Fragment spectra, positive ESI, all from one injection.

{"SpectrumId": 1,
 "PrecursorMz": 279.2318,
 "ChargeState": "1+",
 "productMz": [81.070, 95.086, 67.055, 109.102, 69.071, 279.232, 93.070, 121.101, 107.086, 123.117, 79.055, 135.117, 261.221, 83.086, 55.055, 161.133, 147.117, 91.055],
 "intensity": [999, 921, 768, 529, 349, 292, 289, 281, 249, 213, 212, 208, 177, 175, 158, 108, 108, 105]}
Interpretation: Ion formula C18H31O2+; adduct and structure open. Likely class: Fatty Acyls. Retention 329 s.
Assigned peaks: m/z 55.055 C4H7+; m/z 67.055 C5H7+; m/z 69.071 C5H9+; m/z 79.055 C6H7+; m/z 81.070 C6H9+; m/z 83.086 C6H11+; m/z 91.055 C7H7+; m/z 93.070 C7H9+; m/z 95.086 C7H11+; m/z 107.086 C8H11+; m/z 109.102 C8H13+; m/z 161.133 C12H17+; m/z 261.221 C18H29O+ (loss of H2O); m/z 279.232 precursor

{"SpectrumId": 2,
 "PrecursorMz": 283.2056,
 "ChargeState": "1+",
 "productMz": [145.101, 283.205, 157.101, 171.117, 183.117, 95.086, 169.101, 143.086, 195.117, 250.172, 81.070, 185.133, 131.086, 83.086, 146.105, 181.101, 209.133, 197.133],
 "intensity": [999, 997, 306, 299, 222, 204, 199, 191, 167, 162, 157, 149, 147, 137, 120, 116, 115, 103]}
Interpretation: Ion formula C20H27O+; adduct and structure open. Retention 322 s.
Assigned peaks: m/z 81.070 C6H9+; m/z 83.086 C6H11+; m/z 95.086 C7H11+; m/z 131.086 C10H11+; m/z 143.086 C11H11+; m/z 157.101 C12H13+; m/z 169.101 C13H13+; m/z 171.117 C13H15+; m/z 181.101 C14H13+; m/z 183.117 C14H15+; m/z 185.133 C14H17+ (loss of C6H10O); m/z 195.117 C15H15+ (loss of C5H12O); m/z 197.133 C15H17+ (loss of C5H10O); m/z 209.133 C16H17+ (loss of C4H10O); m/z 250.172 C19H22+•; m/z 283.205 precursor

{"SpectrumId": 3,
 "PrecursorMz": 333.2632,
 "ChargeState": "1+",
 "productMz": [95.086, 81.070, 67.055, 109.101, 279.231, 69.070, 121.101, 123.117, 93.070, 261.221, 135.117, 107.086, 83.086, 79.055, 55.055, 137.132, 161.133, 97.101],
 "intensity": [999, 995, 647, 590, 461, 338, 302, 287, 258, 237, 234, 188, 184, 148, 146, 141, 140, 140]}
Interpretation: Likely formula C18H36O5 ([M+H]+, ion C18H37O5+). Likely class: Fatty Acyls. Retention 331 s.
Possible structures for C18H36O5 [M+H]+ (probability): CCCCCC(O)C(O)CC(O)CCCCCCCCC(=O)O (in silico) (5%); 9,10,13-trihydroxystearic acid, CCCCCC(O)CCC(O)C(O)CCCCCCCC(=O)O (4%); 9,12,13-trihydroxyoctadecanoic acid, CCCCCC(O)C(O)CCC(O)CCCCCCCC(=O)O (in silico) (3%); other (88%)
Assigned peaks: m/z 55.055 C4H7+; m/z 67.055 C5H7+; m/z 69.070 C5H9+; m/z 79.055 C6H7+; m/z 81.070 C6H9+; m/z 83.086 C6H11+; m/z 93.070 C7H9+; m/z 95.086 C7H11+; m/z 97.101 C7H13+; m/z 107.086 C8H11+; m/z 109.101 C8H13+; m/z 137.132 C10H17+; m/z 161.133 C12H17+; m/z 261.221 C18H29O+ (loss of H8O4); m/z 279.231 C18H31O2+ (loss of 3 H2O)

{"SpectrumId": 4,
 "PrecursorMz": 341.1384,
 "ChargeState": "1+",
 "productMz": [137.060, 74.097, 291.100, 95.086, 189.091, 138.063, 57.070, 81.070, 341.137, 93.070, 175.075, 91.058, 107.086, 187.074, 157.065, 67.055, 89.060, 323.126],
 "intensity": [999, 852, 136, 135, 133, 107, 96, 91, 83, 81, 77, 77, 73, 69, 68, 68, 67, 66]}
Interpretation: Ion formula C20H21O5+; adduct and structure open. Retention 324 s.
Possible structures (probability): pinoresinol, COc1cc(C2OCC3C(c4ccc(O)c(OC)c4)OCC23)ccc1O as [M+H-H2O]+ (23%); COc1cc(C2OCC3C(c4ccc5c(c4)CO5)OCC23)ccc1O as [M+H]+ (3%); other (74%)
Assigned peaks: m/z 57.070 C4H9+; m/z 67.055 C5H7+; m/z 81.070 C6H9+; m/z 93.070 C7H9+; m/z 95.086 C7H11+; m/z 107.086 C8H11+; m/z 137.060 C8H9O2+; m/z 157.065 C11H9O+; m/z 175.075 C11H11O2+; m/z 189.091 C12H13O2+; m/z 341.137 precursor

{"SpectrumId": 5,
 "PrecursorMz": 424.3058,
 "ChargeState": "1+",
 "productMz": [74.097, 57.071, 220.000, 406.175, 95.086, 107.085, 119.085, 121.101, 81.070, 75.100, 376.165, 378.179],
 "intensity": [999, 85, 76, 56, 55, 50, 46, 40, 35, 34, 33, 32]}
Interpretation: Ion formula C24H42NO5+; adduct and structure open. Retention 342 s.
Assigned peaks: m/z 57.071 C4H9+; m/z 95.086 C7H11+; m/z 107.085 C8H11+; m/z 119.085 C9H11+

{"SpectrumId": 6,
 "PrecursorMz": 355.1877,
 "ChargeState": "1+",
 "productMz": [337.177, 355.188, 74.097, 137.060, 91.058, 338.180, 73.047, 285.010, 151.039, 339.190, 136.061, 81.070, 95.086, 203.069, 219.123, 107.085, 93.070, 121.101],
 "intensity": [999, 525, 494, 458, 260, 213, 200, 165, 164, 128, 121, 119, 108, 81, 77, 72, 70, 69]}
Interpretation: Likely formula C20H28O4 ([M+Na]+, ion C20H28NaO4+). Retention 353 s.
Assigned peaks: m/z 81.070 C6H9+; m/z 93.070 C7H9+; m/z 95.086 C7H11+; m/z 107.085 C8H11+; m/z 137.060 C8H9O2+; m/z 151.039 C8H7O3+; m/z 337.177 C20H26NaO3+ (loss of H2O); m/z 355.188 precursor

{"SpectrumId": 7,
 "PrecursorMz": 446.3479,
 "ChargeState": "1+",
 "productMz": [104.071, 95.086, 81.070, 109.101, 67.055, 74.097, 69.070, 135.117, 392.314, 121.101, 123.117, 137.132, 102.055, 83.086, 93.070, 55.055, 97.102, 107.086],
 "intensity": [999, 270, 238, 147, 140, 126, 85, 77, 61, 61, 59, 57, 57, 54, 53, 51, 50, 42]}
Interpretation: Ion formula C24H48NO6+; adduct and structure open. Retention 349 s.
Assigned peaks: m/z 55.055 C4H7+; m/z 67.055 C5H7+; m/z 69.070 C5H9+; m/z 74.097 C4H12N+; m/z 81.070 C6H9+; m/z 83.086 C6H11+; m/z 93.070 C7H9+; m/z 95.086 C7H11+; m/z 97.102 C7H13+; m/z 102.055 C4H8NO2+; m/z 104.071 C4H10NO2+; m/z 107.086 C8H11+; m/z 109.101 C8H13+; m/z 137.132 C10H17+

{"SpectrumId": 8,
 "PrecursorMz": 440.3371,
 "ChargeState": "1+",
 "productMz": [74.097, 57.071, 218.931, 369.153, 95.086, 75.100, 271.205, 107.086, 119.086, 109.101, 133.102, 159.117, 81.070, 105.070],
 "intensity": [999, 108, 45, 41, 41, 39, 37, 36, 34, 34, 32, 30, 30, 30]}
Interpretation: Ion formula C25H46NO5+; adduct and structure open. Retention 330 s.
Assigned peaks: m/z 57.071 C4H9+; m/z 95.086 C7H11+

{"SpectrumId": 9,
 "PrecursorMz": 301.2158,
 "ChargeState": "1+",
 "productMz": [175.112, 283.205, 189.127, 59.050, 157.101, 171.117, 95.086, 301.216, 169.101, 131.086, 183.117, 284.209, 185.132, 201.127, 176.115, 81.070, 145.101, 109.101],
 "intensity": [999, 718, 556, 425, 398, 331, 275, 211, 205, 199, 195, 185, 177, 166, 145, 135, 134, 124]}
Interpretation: Ion formula C20H29O2+; adduct and structure open. Likely class: Prenol lipids. Retention 353 s.
Assigned peaks: m/z 59.050 C3H7O+; m/z 81.070 C6H9+; m/z 95.086 C7H11+; m/z 109.101 C8H13+; m/z 131.086 C10H11+; m/z 157.101 C12H13+; m/z 169.101 C13H13+; m/z 171.117 C13H15+; m/z 175.112 C12H15O+; m/z 183.117 C14H15+; m/z 185.132 C14H17+; m/z 189.127 C13H17O+; m/z 201.127 C14H17O+; m/z 283.205 C20H27O+ (loss of H2O); m/z 301.216 precursor

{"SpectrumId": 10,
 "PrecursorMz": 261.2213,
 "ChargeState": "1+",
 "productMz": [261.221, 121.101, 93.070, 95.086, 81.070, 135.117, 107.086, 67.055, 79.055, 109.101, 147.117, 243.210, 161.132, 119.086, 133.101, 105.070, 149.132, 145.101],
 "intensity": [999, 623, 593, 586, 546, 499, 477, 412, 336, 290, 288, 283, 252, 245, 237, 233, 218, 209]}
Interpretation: Ion formula C18H29O+; adduct and structure open. Retention 330 s.
Assigned peaks: m/z 67.055 C5H7+; m/z 79.055 C6H7+; m/z 81.070 C6H9+; m/z 93.070 C7H9+; m/z 95.086 C7H11+; m/z 105.070 C8H9+; m/z 107.086 C8H11+; m/z 109.101 C8H13+; m/z 119.086 C9H11+; m/z 149.132 C11H17+; m/z 161.132 C12H17+; m/z 243.210 C18H27+ (loss of H2O); m/z 261.221 precursor

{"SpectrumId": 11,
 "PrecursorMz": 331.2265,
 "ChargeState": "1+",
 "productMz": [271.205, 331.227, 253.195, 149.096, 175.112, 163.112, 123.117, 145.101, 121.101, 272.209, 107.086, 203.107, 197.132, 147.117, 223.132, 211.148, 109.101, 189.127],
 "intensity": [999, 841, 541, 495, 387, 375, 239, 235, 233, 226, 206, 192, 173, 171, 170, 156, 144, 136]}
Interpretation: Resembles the [M+H-H2O]+ spectrum of 7-hydroxy-1,4a-dimethyl-9-oxo-7-propan-2-yl-2,3,4,4b,5,6,10,10a-octahydrophenanthrene-1-carboxylic acid (CC(C)C1(O)C=C2C(=O)CC3C(C)(C(=O)O)CCCC3(C)C2CC1, m/z 317.2111); the precursor differs by +CH2. (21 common, 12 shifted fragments) Ion formula C21H31O3+. The formula is firmer than the structure. Retention 360 s.
Assigned peaks: m/z 107.086 C8H11+; m/z 109.101 C8H13+; m/z 149.096 C10H13O+; m/z 163.112 C11H15O+; m/z 175.112 C12H15O+; m/z 189.127 C13H17O+; m/z 197.132 C15H17+; m/z 211.148 C16H19+; m/z 253.195 C19H25+ (loss of C2H6O3); m/z 271.205 C19H27O+ (loss of C2H4O2); m/z 331.227 precursor

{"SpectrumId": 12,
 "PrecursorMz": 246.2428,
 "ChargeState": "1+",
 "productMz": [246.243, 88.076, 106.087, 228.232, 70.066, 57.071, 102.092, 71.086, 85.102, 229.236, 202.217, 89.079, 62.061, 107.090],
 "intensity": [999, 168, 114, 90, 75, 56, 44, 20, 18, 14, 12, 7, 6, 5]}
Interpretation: Ion formula C14H32NO2+; adduct and structure open. Retention 322 s.
Assigned peaks: m/z 57.071 C4H9+; m/z 71.086 C5H11+; m/z 85.102 C6H13+; m/z 202.217 C12H28NO+ (loss of C2H4O); m/z 228.232 C14H30NO+ (loss of H2O); m/z 246.243 precursor

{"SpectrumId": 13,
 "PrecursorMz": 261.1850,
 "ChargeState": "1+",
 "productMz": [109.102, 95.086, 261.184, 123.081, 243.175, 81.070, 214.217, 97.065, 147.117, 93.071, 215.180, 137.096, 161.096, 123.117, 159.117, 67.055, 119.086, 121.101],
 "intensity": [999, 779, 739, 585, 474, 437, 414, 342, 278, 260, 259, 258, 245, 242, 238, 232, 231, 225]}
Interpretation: Ion formula C17H25O2+; adduct and structure open. Retention 343 s.
Assigned peaks: m/z 67.055 C5H7+; m/z 81.070 C6H9+; m/z 93.071 C7H9+; m/z 95.086 C7H11+; m/z 97.065 C6H9O+; m/z 109.102 C8H13+; m/z 119.086 C9H11+; m/z 123.081 C8H11O+; m/z 137.096 C9H13O+; m/z 161.096 C11H13O+; m/z 215.180 C16H23+ (loss of CH2O2); m/z 243.175 C17H23O+ (loss of H2O); m/z 261.184 precursor

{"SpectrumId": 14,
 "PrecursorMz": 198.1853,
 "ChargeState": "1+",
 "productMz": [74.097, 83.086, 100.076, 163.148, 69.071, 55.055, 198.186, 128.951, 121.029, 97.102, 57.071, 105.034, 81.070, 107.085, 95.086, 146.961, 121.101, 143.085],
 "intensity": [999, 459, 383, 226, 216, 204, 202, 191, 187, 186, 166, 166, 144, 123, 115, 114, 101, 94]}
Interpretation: Ion formula C12H24NO+; adduct and structure open. Retention 329 s.
Assigned peaks: m/z 55.055 C4H7+; m/z 57.071 C4H9+; m/z 69.071 C5H9+; m/z 74.097 C4H12N+; m/z 81.070 C6H9+; m/z 83.086 C6H11+; m/z 95.086 C7H11+; m/z 97.102 C7H13+; m/z 100.076 C5H10NO+ (loss of C7H14); m/z 107.085 C8H11+ (loss of C4H13NO); m/z 163.148 C12H19+ (loss of H2O + NH3); m/z 198.186 precursor

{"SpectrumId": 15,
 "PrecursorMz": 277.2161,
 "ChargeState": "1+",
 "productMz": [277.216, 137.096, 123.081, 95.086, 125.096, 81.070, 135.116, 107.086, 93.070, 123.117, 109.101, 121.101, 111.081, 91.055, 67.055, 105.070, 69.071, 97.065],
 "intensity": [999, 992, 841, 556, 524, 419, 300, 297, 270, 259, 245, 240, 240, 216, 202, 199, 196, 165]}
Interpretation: Ion formula C18H29O2+; adduct and structure open. Likely class: Prenol lipids. Retention 357 s.
Assigned peaks: m/z 67.055 C5H7+; m/z 69.071 C5H9+; m/z 81.070 C6H9+; m/z 91.055 C7H7+; m/z 93.070 C7H9+; m/z 95.086 C7H11+; m/z 97.065 C6H9O+; m/z 105.070 C8H9+; m/z 107.086 C8H11+; m/z 109.101 C8H13+; m/z 111.081 C7H11O+; m/z 123.081 C8H11O+; m/z 125.096 C8H13O+; m/z 137.096 C9H13O+; m/z 277.216 precursor

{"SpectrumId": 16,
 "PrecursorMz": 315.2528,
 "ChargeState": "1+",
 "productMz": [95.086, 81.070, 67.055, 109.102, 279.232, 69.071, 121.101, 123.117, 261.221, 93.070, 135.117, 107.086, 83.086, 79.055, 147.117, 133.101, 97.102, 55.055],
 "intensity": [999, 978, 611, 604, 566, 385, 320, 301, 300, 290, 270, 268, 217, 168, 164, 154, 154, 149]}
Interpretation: Likely formula C18H34O4 ([M+H]+, ion C18H35O4+). Likely class: Fatty Acyls. Retention 331 s.
Assigned peaks: m/z 55.055 C4H7+; m/z 67.055 C5H7+; m/z 69.071 C5H9+; m/z 79.055 C6H7+; m/z 81.070 C6H9+; m/z 83.086 C6H11+; m/z 93.070 C7H9+; m/z 95.086 C7H11+; m/z 97.102 C7H13+; m/z 107.086 C8H11+; m/z 109.102 C8H13+; m/z 261.221 C18H29O+ (loss of 3 H2O); m/z 279.232 C18H31O2+ (loss of 2 H2O)

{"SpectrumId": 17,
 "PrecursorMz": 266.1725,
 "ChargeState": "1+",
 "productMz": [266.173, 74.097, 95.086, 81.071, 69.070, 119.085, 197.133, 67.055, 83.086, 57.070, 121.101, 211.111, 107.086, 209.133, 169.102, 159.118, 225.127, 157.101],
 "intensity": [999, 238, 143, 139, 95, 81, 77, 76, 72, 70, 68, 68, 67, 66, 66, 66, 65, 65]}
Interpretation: Ion formula C13H25NNaO3+; adduct and structure open. Another ion of the same compound would help confirm this. Retention 330 s.
Assigned peaks: m/z 57.070 C4H9+; m/z 67.055 C5H7+; m/z 69.070 C5H9+; m/z 74.097 C4H12N+; m/z 81.071 C6H9+; m/z 83.086 C6H11+; m/z 95.086 C7H11+; m/z 107.086 C8H11+; m/z 119.085 C9H11+; m/z 157.101 C12H13+; m/z 266.173 precursor

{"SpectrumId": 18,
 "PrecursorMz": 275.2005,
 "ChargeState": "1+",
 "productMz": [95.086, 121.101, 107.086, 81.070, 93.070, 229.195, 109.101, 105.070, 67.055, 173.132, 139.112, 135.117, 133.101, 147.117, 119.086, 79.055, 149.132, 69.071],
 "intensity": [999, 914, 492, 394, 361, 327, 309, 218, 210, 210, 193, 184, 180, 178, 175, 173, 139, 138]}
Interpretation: Ion formula C18H27O2+; adduct and structure open. Retention 338 s.
Assigned peaks: m/z 67.055 C5H7+; m/z 69.071 C5H9+; m/z 79.055 C6H7+; m/z 81.070 C6H9+; m/z 93.070 C7H9+; m/z 95.086 C7H11+; m/z 105.070 C8H9+; m/z 107.086 C8H11+; m/z 109.101 C8H13+; m/z 119.086 C9H11+; m/z 139.112 C9H15O+; m/z 149.132 C11H17+; m/z 173.132 C13H17+; m/z 229.195 C17H25+ (loss of CH2O2)

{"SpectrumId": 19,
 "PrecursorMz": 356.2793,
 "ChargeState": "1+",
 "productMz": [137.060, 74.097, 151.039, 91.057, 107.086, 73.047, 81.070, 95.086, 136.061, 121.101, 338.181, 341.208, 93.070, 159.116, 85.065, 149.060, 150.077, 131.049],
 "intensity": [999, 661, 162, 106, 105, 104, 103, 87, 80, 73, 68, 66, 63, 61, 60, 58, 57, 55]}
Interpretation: Ion formula C20H38NO4+; adduct and structure open. Retention 359 s.
Assigned peaks: m/z 81.070 C6H9+; m/z 85.065 C5H9O+; m/z 93.070 C7H9+; m/z 95.086 C7H11+; m/z 107.086 C8H11+; m/z 131.049 C9H7O+; m/z 137.060 C8H9O2+; m/z 149.060 C9H9O2+; m/z 151.039 C8H7O3+

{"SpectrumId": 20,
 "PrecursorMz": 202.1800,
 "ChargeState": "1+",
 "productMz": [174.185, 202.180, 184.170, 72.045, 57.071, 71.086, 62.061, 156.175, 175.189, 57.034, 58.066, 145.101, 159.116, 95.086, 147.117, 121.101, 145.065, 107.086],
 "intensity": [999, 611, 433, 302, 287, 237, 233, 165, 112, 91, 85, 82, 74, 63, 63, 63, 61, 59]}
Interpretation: Likely formula C11H23NO2 ([M+H]+, ion C11H24NO2+). Likely class: Carboxylic acids and derivatives. Retention 353 s.
Possible structures for C11H23NO2 [M+H]+ (probability): CCCCCCCCN(C=O)CCO (in silico) (19%); other (81%)
Assigned peaks: m/z 57.034 C3H5O+; m/z 57.071 C4H9+; m/z 58.066 C3H8N+; m/z 62.061 C2H8NO+; m/z 71.086 C5H11+; m/z 72.045 C3H6NO+; m/z 95.086 C7H11+; m/z 107.086 C8H11+ (loss of C3H13NO2); m/z 156.175 C10H22N+ (loss of CH2O2); m/z 174.185 C10H24NO+ (loss of CO); m/z 184.170 C11H22NO+ (loss of H2O); m/z 202.180 precursor

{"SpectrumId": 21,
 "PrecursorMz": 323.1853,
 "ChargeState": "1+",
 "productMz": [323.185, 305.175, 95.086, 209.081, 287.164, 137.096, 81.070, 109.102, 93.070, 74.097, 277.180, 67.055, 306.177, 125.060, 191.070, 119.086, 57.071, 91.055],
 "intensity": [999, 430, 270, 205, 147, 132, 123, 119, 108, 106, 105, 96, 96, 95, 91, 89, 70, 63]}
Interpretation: Likely formula C18H26O5 ([M+H]+, ion C18H27O5+). Retention 344 s.
Assigned peaks: m/z 57.071 C4H9+; m/z 67.055 C5H7+; m/z 81.070 C6H9+; m/z 91.055 C7H7+; m/z 93.070 C7H9+; m/z 95.086 C7H11+; m/z 109.102 C8H13+; m/z 119.086 C9H11+; m/z 125.060 C7H9O2+; m/z 137.096 C9H13O+; m/z 191.070 C11H11O3+; m/z 209.081 C11H13O4+; m/z 277.180 C17H25O3+ (loss of CH2O2); m/z 287.164 C18H23O3+ (loss of 2 H2O); m/z 305.175 C18H25O4+ (loss of H2O); m/z 323.185 precursor

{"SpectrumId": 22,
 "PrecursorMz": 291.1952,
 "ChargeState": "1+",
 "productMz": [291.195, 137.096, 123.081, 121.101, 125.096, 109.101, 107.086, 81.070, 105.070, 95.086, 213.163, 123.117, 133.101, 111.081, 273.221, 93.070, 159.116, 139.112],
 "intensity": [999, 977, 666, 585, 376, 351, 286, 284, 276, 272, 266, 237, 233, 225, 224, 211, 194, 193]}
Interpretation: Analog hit: 7-ethenyl-1,4a,7-trimethyl-6-oxo-2,3,4,8,8a,9,10,10a-octahydrophenanthrene-1-carboxylic acid | C=CC1(C)CC2CCC3C(C)(C(=O)O)CCCC3(C)C2=CC1=O | [M+H]+ | delta -26.0157 | -C2H2. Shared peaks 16, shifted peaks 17. Likely C18H26O3, observed as [M+H]+. Treat the relationship as a lead only. Retention 354 s.
Assigned peaks: m/z 81.070 C6H9+; m/z 93.070 C7H9+; m/z 95.086 C7H11+; m/z 105.070 C8H9+; m/z 107.086 C8H11+; m/z 109.101 C8H13+; m/z 111.081 C7H11O+; m/z 123.081 C8H11O+; m/z 137.096 C9H13O+; m/z 139.112 C9H15O+; m/z 291.195 precursor

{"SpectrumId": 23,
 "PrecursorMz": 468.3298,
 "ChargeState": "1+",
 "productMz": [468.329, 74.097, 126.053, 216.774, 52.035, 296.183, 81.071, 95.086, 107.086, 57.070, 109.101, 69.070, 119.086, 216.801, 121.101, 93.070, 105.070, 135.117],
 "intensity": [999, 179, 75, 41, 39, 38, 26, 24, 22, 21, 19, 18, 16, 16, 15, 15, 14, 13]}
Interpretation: Ion formula C24H47NNaO6+; adduct and structure open. Another ion of the same compound would help confirm this. Retention 350 s.
Assigned peaks: m/z 57.070 C4H9+; m/z 69.070 C5H9+; m/z 74.097 C4H12N+; m/z 81.071 C6H9+; m/z 93.070 C7H9+; m/z 95.086 C7H11+; m/z 105.070 C8H9+; m/z 107.086 C8H11+; m/z 109.101 C8H13+; m/z 119.086 C9H11+; m/z 126.053 C4H9NNaO2+; m/z 296.183 C14H27NNaO4+; m/z 468.329 precursor

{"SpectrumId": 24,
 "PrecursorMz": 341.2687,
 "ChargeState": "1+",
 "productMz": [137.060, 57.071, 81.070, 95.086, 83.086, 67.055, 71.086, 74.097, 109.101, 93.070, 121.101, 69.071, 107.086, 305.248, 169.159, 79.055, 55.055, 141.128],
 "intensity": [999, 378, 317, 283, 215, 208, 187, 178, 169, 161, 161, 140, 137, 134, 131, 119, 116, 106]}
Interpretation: Ion formula C20H37O4+; adduct and structure open. Retention 342 s.
Assigned peaks: m/z 55.055 C4H7+; m/z 57.071 C4H9+; m/z 67.055 C5H7+; m/z 69.071 C5H9+; m/z 71.086 C5H11+; m/z 79.055 C6H7+; m/z 81.070 C6H9+; m/z 83.086 C6H11+; m/z 93.070 C7H9+; m/z 95.086 C7H11+; m/z 107.086 C8H11+; m/z 109.101 C8H13+; m/z 137.060 C8H9O2+; m/z 141.128 C9H17O+; m/z 169.159 C11H21O+; m/z 305.248 C20H33O2+ (loss of 2 H2O)

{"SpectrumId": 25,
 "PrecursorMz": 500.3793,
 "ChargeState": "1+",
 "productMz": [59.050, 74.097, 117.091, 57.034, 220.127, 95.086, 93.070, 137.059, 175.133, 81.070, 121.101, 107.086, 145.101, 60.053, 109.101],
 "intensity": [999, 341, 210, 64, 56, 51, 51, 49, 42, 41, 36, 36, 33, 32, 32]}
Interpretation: Ion formula C24H54NO9+; adduct and structure open. Likely class: Organooxygen compounds. Retention 324 s.
Assigned peaks: m/z 57.034 C3H5O+; m/z 59.050 C3H7O+; m/z 81.070 C6H9+; m/z 93.070 C7H9+; m/z 95.086 C7H11+; m/z 117.091 C6H13O2+; m/z 137.059 C8H9O2+; m/z 175.133 C9H19O3+

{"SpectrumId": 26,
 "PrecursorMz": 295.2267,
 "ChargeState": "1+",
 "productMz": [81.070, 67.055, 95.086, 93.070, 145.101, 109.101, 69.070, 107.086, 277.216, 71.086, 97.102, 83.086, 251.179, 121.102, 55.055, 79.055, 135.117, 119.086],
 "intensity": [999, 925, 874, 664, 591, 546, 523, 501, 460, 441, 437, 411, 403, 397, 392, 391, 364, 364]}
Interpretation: Ion formula C18H31O3+; adduct and structure open. Retention 334 s.
Assigned peaks: m/z 55.055 C4H7+; m/z 67.055 C5H7+; m/z 69.070 C5H9+; m/z 71.086 C5H11+; m/z 79.055 C6H7+; m/z 81.070 C6H9+; m/z 83.086 C6H11+; m/z 93.070 C7H9+; m/z 95.086 C7H11+; m/z 97.102 C7H13+; m/z 107.086 C8H11+; m/z 109.101 C8H13+; m/z 119.086 C9H11+; m/z 277.216 C18H29O2+ (loss of H2O)

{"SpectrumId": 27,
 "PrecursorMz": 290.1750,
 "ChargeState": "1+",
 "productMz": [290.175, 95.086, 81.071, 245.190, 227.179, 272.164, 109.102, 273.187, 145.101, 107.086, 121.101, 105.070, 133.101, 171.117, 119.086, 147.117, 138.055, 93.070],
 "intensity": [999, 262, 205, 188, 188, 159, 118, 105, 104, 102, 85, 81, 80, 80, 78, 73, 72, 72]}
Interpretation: Ion formula C17H24NO3+; adduct and structure open. Retention 328 s.
Assigned peaks: m/z 81.071 C6H9+; m/z 93.070 C7H9+; m/z 95.086 C7H11+; m/z 105.070 C8H9+; m/z 107.086 C8H11+; m/z 109.102 C8H13+; m/z 119.086 C9H11+; m/z 138.055 C7H8NO2+; m/z 171.117 C13H15+; m/z 290.175 precursor

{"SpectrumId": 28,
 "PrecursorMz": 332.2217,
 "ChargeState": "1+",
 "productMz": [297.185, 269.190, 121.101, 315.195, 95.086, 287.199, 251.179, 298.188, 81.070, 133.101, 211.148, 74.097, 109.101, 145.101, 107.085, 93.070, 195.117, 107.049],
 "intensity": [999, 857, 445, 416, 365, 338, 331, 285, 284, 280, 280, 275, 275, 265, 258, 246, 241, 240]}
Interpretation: Ion formula C20H30NO3+; adduct and structure open. Retention 353 s.
Assigned peaks: m/z 81.070 C6H9+; m/z 93.070 C7H9+; m/z 95.086 C7H11+; m/z 107.049 C7H7O+; m/z 107.085 C8H11+; m/z 109.101 C8H13+; m/z 211.148 C16H19+; m/z 251.179 C19H23+ (loss of CH7NO3); m/z 269.190 C19H25O+ (loss of CH5NO2); m/z 297.185 C20H25O2+ (loss of H2O + NH3); m/z 315.195 C20H27O3+ (loss of NH3)

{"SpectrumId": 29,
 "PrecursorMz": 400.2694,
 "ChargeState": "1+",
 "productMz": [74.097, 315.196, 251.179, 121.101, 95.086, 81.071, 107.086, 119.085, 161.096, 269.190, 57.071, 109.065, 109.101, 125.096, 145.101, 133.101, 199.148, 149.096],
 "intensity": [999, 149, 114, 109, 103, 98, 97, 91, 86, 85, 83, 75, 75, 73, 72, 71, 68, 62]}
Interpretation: Ion formula C21H38NO6+; adduct and structure open. Retention 341 s.
Assigned peaks: m/z 57.071 C4H9+; m/z 81.071 C6H9+; m/z 95.086 C7H11+; m/z 107.086 C8H11+; m/z 109.065 C7H9O+; m/z 109.101 C8H13+; m/z 119.085 C9H11+; m/z 125.096 C8H13O+; m/z 149.096 C10H13O+; m/z 161.096 C11H13O+; m/z 199.148 C15H19+; m/z 269.190 C19H25O+; m/z 315.196 C20H27O3+ (loss of CH11NO3)

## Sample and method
Source given for the study: environmental samples
Mass spectrometer: Q Exactive HF
Preparation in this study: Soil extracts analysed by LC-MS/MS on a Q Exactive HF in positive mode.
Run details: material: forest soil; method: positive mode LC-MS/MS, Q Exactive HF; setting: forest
Data set: Tuebingen Forest Soil Meta-Metabolome
Tags: Soil, Meta-Metabolome
